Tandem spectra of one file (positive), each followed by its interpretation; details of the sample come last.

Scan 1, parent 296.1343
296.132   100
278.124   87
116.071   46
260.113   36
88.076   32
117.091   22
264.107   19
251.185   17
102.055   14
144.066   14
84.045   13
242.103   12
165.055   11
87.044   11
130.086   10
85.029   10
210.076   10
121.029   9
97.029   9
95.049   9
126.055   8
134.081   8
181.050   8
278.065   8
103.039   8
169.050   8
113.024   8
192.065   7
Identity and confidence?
No confident match or formula. Retention 0.8 min.

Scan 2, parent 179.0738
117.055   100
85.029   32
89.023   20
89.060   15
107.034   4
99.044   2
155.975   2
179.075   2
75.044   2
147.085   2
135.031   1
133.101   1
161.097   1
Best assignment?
C7H15O3S+; most likely C7H15O3S as [M]+. No structure assigned. Retention 0.8 min.
Ranked candidates for C7H15O3S [M]+: 0.10 (4-carboxy-3-hydroxybutyl)-dimethylsulfanium, C[S+](C)CCC(O)CC(=O)O | 0.07 COC(=O)C(O)CC[S+](C)C (in silico) | 0.04 COC(=O)CC(O)C[S+](C)C (in silico) | 0.79 something else

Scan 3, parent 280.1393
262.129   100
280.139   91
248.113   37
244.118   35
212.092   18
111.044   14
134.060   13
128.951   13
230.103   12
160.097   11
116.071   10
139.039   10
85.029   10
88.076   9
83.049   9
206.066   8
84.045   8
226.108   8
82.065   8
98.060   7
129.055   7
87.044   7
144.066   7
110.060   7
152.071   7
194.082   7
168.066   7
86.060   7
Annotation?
Assigned ions: 262.129 C11H20NO6+, 248.113 C10H18NO6+, 244.118 C11H18NO5+, 212.092 C10H14NO4+. C11H22NO7+; most likely C11H21NO7 as [M+H]+. No structure assigned. Retention 0.8 min.

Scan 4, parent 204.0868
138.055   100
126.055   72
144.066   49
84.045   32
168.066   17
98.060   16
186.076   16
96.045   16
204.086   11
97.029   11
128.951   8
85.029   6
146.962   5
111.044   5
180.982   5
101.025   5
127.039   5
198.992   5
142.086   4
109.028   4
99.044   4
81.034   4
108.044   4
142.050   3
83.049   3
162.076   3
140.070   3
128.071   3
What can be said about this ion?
Composition C8H14NO5+; not identified further. May be an in-source fragment. Retention 0.8 min.

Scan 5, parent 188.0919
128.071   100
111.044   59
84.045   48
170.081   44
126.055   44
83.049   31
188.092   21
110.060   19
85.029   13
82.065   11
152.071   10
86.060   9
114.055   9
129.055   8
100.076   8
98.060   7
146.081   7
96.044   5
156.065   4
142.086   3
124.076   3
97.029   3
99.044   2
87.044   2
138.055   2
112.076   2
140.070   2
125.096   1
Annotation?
Main product ions: 170.081 C8H12NO3+, 128.071 C6H10NO2+, 111.044 C6H7O2+, 84.045 C4H6NO+. Composition C8H14NO4+; not identified further. Retention 0.8 min.

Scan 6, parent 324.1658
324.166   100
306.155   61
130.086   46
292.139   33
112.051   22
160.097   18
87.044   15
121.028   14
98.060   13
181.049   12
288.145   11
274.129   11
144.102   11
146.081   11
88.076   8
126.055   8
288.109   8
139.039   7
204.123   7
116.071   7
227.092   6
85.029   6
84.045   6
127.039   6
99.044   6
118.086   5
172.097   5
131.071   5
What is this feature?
Composition C13H26NO8+; not identified further. Retention 0.9 min.

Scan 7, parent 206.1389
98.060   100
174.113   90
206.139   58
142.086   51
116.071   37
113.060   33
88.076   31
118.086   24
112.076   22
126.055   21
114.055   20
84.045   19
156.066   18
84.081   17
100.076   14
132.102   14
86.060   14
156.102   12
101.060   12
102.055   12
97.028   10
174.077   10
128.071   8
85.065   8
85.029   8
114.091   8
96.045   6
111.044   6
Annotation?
Peaks explained: 174.113 C8H16NO3+, 142.086 C7H12NO2+, 98.060 C5H8NO+. Composition C9H20NO4+; not identified further. Retention 0.9 min.

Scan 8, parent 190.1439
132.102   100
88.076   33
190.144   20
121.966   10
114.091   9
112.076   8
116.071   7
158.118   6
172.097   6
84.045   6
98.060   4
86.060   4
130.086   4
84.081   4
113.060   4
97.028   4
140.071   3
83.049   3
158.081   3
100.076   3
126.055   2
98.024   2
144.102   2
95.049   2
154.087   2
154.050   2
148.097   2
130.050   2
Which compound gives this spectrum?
C9H20NO3+; most likely C9H19NO3 as [M+H]+. No structure assigned. Retention 0.9 min.
Ranked candidates for C9H19NO3 [M+H]+: 0.06 4-[bis(2-hydroxyethyl)amino]pentan-2-one, CC(=O)CC(C)N(CCO)CCO | 0.05 4-(dimethylamino)-6-methoxy-2-methyloxan-3-ol, COC1CC(N(C)C)C(O)C(C)O1 | 0.89 something else

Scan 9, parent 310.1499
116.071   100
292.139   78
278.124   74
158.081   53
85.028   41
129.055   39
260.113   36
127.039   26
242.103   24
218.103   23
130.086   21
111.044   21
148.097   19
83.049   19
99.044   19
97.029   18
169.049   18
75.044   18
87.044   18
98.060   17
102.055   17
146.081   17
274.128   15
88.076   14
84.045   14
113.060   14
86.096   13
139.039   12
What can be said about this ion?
Composition C12H24NO8+; not identified further. Retention 1.0 min.

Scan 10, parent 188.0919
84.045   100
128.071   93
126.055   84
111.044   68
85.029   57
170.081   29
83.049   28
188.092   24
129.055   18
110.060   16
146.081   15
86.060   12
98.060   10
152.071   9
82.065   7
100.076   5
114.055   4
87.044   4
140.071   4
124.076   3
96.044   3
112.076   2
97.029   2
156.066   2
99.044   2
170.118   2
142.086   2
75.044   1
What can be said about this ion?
Fragment formulas: 128.071 C6H10NO2+, 126.055 C6H8NO2+, 84.045 C4H6NO+. Composition C8H14NO4+; not identified further. Class: Organooxygen compounds. May be an in-source fragment. Retention 1.0 min.

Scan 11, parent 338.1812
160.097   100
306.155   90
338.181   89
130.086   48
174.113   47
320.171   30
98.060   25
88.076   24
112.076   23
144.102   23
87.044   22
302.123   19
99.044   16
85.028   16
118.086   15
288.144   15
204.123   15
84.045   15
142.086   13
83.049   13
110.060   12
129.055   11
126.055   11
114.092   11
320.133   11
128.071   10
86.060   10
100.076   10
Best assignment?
Composition C14H28NO8+; not identified further. Retention 1.0 min.

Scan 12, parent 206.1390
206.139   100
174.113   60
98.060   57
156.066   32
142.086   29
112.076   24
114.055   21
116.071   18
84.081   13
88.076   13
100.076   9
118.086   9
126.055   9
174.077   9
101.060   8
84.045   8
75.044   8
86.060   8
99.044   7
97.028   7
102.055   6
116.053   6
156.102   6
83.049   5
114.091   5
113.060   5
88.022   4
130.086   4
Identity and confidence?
Composition C9H20NO4+; not identified further. Retention 1.0 min.

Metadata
Source given for the study: environmental samples
Instrument: Q Exactive
Preparation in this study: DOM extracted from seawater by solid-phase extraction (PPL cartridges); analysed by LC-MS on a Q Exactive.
Extract: solid-phase extraction (PPL)
Material: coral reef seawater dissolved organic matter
Method: Q Exactive LC-MS
Setting: coral reef
Project: DOM - Curacao Coral Reef
